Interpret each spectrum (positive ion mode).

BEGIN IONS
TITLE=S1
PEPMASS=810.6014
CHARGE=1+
125.001 55 C2H6O4P+
184.074 999 C5H15NO4P+
185.078 79
806.571 84
807.578 130
808.589 40
810.602 210 C46H85NO8P+ precursor
END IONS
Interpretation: Level 3: PC 38:4 | C46H84NO8P | [M+H]+. Retention 6.9 min.

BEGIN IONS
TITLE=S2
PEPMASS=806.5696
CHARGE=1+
184.074 999 C5H15NO4P+
185.079 65
806.572 277 C46H81NO8P+ precursor
END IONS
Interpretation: Level 3: PC 38:6 | C46H80NO8P | [M+H]+. Only the total of carbons and double bonds is known. Retention 4.4 min.

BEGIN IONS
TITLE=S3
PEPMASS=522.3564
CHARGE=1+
86.096 20 C5H12N+
104.108 160 C5H14NO+
125.001 44 C2H6O4P+
184.074 442 C5H15NO4P+
185.079 32
504.343 33 C26H51NO6P+ (H2O lost)
522.356 999 C26H53NO7P+ precursor
END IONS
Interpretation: Lipid: LPC 18:1 (C26H52NO7P, [M+H]+). Double-bond position and branching are not determined. Retention 4.3 min.

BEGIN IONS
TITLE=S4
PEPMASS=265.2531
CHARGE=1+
83.086 40 C6H11+
85.063 27
95.090 45
97.100 107 C7H13+
98.104 33
109.101 81 C8H13+
111.104 38
111.118 45 C8H15+
121.101 48 C9H13+
135.116 26 C10H15+
137.132 24 C10H17+
156.893 27
183.176 25 C12H23O+ (C6H10 lost)
188.998 31
202.891 36
230.869 31
243.925 39
244.179 37
247.243 286 C18H31+ (H2O lost)
248.246 34
261.936 27
265.253 999 C18H33O+ precursor
END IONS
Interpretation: The ion is C18H33O+. (p = 1.00). Retention 6.5 min.

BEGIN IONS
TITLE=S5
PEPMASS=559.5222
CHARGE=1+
81.071 51 C6H9+
119.089 58
123.121 70
156.144 62
161.135 63
165.163 56 C12H21+
184.178 66
198.189 57
245.228 103 C18H29+
263.236 437 C18H31O+
264.241 47
280.264 999 C18H34NO+
281.273 137
END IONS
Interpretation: The ion is C36H67N2O2+. (p = 0.97). Retention 5.6 min.

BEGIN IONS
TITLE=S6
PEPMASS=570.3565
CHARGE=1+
104.108 383 C5H14NO+
124.998 62
184.074 999 C5H15NO4P+
185.076 83
568.340 72
570.357 941 C30H53NO7P+ precursor
END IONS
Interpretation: Fragments are those of a lysophosphatidylcholine. Mass fits LPC 22:5, C30H52NO7P, as [M+H]+. Retention 4.1 min.

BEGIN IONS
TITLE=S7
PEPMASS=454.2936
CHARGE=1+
216.062 41 C5H15NO6P+
282.280 100 C18H36NO+
313.275 963 C19H37O3+
314.279 172
393.243 72 C19H38O6P+ (C2H7NO lost)
436.284 273 C21H43NO6P+ (H2O lost)
437.285 47
454.294 999 C21H45NO7P+ precursor
END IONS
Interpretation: Lipid: LPE 16:0 (C21H44NO7P, [M+H]+). The spectrum gives chain length, not branching or attachment site. Retention 4.0 min.

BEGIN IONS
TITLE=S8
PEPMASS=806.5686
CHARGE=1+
184.074 999 C5H15NO4P+
806.571 360 C46H81NO8P+ precursor
END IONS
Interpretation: Level 3: PC 38:6 | C46H80NO8P | [M+H]+. Retention 4.6 min.

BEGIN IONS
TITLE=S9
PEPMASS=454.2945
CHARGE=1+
282.276 82
313.274 968 C19H37O3+
314.280 219
393.236 104
436.222 53
436.285 293 C21H43NO6P+ (H2O lost)
437.294 57
454.294 999 C21H45NO7P+ precursor
END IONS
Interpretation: Lipid: LPE 16:0 (C21H44NO7P, [M+H]+). Branching and the place of the chain on the backbone are not determined. Retention 4.0 min.

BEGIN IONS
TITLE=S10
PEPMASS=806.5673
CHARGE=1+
184.074 999 C5H15NO4P+
185.079 45
806.565 381 C46H81NO8P+ precursor
END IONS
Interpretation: PC 38:6, C46H80NO8P, [M+H]+; phosphatidylcholine by its class-specific fragments. Sum composition; the individual chains are not resolved. Retention 4.7 min.

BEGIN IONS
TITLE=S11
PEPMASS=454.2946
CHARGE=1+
216.065 79
282.280 94 C18H36NO+
313.275 999 C19H37O3+
314.279 171
393.245 53
436.284 230 C21H43NO6P+ (H2O lost)
437.288 49
454.294 930 C21H45NO7P+ precursor
END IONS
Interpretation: Fragments are those of a lysophosphatidylethanolamine. Mass fits LPE 16:0, C21H44NO7P, as [M+H]+. Retention 4.1 min.

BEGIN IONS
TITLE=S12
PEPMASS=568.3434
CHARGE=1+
86.098 115 C5H12N+
104.106 163 C5H14NO+
124.999 82 C2H6O4P+
184.074 999 C5H15NO4P+
185.080 50
313.284 42
385.127 40
507.245 56
552.335 57
568.340 738 C30H51NO7P+ precursor
END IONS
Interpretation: [M+H]+ of LPC 22:6, C30H50NO7P (rule-based lipid annotation). Double-bond position and branching are not determined. Retention 4.0 min.

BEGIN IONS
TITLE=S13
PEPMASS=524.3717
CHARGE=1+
124.999 67 C2H6O4P+
184.074 999 C5H15NO4P+
185.076 102
522.353 45
524.373 463 C26H55NO7P+ precursor
END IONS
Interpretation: [M+H]+ of LPC 18:0, C26H54NO7P (rule-based lipid annotation). The spectrum gives chain length, not branching or attachment site. Retention 4.8 min.

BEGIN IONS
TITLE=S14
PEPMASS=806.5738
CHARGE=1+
184.074 999 C5H15NO4P+
185.077 49
806.571 228 C46H81NO8P+ precursor
END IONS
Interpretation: Level 3: PC 38:6 | C46H80NO8P | [M+H]+. Retention 5.8 min.

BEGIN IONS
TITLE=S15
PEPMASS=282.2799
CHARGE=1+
81.070 16 C6H9+
83.086 39 C6H11+
95.086 19 C7H11+
97.065 15 C6H9O+
97.101 39 C7H13+
100.076 21 C5H10NO+
109.101 17 C8H13+
111.081 14 C7H11O+
111.118 23 C8H15+
114.092 27 C6H12NO+
121.101 21 C9H13+
125.097 13 C8H13O+
128.107 20 C7H14NO+
135.117 26 C10H15+
142.123 15 C8H16NO+
149.133 18 C11H17+
156.139 13 C9H18NO+
163.149 13
247.243 63 C18H31+ (H2O + NH3 lost)
265.253 107 C18H33O+ (NH3 lost)
266.258 21
282.280 999 C18H36NO+ precursor
END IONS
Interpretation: The ion is C18H36NO+. Likely class: Fatty Acyls. (p = 0.99). Retention 6.5 min.

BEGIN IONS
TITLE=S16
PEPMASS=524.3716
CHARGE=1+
124.999 42 C2H6O4P+
184.074 999 C5H15NO4P+
185.077 64
524.372 535 C26H55NO7P+ precursor
END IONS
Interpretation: The ion is C26H55NO7P+. Likely class: Glycerophospholipids. (p = 1.00). Retention 4.9 min.

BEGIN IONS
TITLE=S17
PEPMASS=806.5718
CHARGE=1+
86.096 40 C5H12N+
124.999 42
184.074 999 C5H15NO4P+
185.075 63
806.568 190 C46H81NO8P+ precursor
END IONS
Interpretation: Lipid: PC 38:6 (C46H80NO8P, [M+H]+). Retention 5.3 min.

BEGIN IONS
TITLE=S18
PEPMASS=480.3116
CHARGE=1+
85.100 118 C6H13+
104.106 113
105.110 164
228.086 122
246.737 105
255.887 101
256.212 101
257.098 118
296.809 105
327.331 109
338.181 105
339.292 835 C21H39O3+
341.291 105
388.753 172
403.427 126
419.250 189
422.765 168
431.524 118
438.780 105
456.829 109
462.312 264
480.311 999 C23H47NO7P+ precursor
END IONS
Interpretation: Lipid: LPE 18:1 (C23H46NO7P, [M+H]+). Double-bond position and branching are not determined. Retention 4.3 min.

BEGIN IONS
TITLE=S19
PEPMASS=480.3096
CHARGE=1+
86.034 57
104.109 145
109.104 139
124.020 81
136.057 62
173.980 59 CH5NO7P+
200.927 57
242.997 77
254.856 57
265.256 106
269.143 73
308.311 90
339.288 524 C21H39O3+
340.297 108
341.310 66
352.765 59
361.433 77
371.349 59
391.039 59
458.871 75
462.294 282
480.310 999 C23H47NO7P+ precursor
END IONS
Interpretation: Level 3: LPE 18:1 | C23H46NO7P | [M+H]+. The chain is known only by its carbons and double bonds. Retention 4.3 min.

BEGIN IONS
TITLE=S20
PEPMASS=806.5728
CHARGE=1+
184.074 999 C5H15NO4P+
185.076 54
806.568 423 C46H81NO8P+ precursor
END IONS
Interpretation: Lipid PC 38:6 (C46H80NO8P, [M+H]+); chains and positions are not fixed. (p = 0.95). Retention 6.9 min.

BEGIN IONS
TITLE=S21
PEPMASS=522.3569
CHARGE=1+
125.001 44 C2H6O4P+
184.074 999 C5H15NO4P+
504.353 41
522.358 778 C26H53NO7P+ precursor
END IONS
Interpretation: The ion is C26H53NO7P+. Likely class: Glycerophospholipids. (p = 1.00). Retention 4.3 min.

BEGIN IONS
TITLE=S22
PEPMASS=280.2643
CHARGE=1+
81.070 77 C6H9+
83.086 91 C6H11+
95.085 145 C7H11+
109.102 128 C8H13+
114.093 52
121.103 49
123.117 105 C9H15+
128.107 48 C7H14NO+
135.116 51 C10H15+
142.124 62 C8H16NO+
149.133 54 C11H17+
151.149 41 C11H19+
165.164 79 C12H21+
179.181 57 C13H23+
182.158 41
184.171 49 C11H22NO+ (C7H12 lost)
189.163 47
198.187 50 C12H24NO+ (C6H10 lost)
245.226 350 C18H29+ (H2O + NH3 lost)
263.237 605 C18H31O+ (NH3 lost)
264.236 53
280.264 999 C18H34NO+ precursor
END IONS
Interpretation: The ion is C18H34NO+. (p = 1.00). Retention 5.6 min.

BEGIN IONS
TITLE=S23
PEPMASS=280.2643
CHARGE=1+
81.070 80 C6H9+
83.086 65 C6H11+
95.085 97 C7H11+
97.102 63 C7H13+
109.101 56 C8H13+
114.091 48 C6H12NO+
123.118 55 C9H15+
128.106 41 C7H14NO+
137.133 41 C10H17+
142.123 44 C8H16NO+
156.139 44 C9H18NO+
161.132 37
163.148 39 C12H19+
165.165 48 C12H21+
179.180 51 C13H23+
184.170 42 C11H22NO+ (C7H12 lost)
198.186 40 C12H24NO+ (C6H10 lost)
245.227 214 C18H29+ (H2O + NH3 lost)
246.230 52
263.238 535 C18H31O+ (NH3 lost)
264.242 108
280.264 999 C18H34NO+ precursor
END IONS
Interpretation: The ion is C18H34NO+. (p = 1.00). Retention 5.6 min.

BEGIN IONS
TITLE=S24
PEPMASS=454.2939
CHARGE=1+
123.120 41
155.012 67
176.022 50
282.279 49 C18H36NO+
313.276 999 C19H37O3+
314.278 123
315.277 47
436.280 206 C21H43NO6P+ (H2O lost)
437.286 47
454.293 649 C21H45NO7P+ precursor
END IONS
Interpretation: [M+H]+ of LPE 16:0, C21H44NO7P (rule-based lipid annotation). Retention 4.0 min.

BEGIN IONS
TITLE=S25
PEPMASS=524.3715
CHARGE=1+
125.001 57 C2H6O4P+
184.074 999 C5H15NO4P+
185.077 61
524.371 726 C26H55NO7P+ precursor
END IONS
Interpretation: The ion is C26H55NO7P+. Likely class: Glycerophospholipids. (p = 1.00). Retention 4.9 min.

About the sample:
Organism or sample type: Mus musculus
Mass spectrometer: Bruker impact HD (Q-TOF)
Run details: material: serum; time: embryonic day 17.5
Dataset: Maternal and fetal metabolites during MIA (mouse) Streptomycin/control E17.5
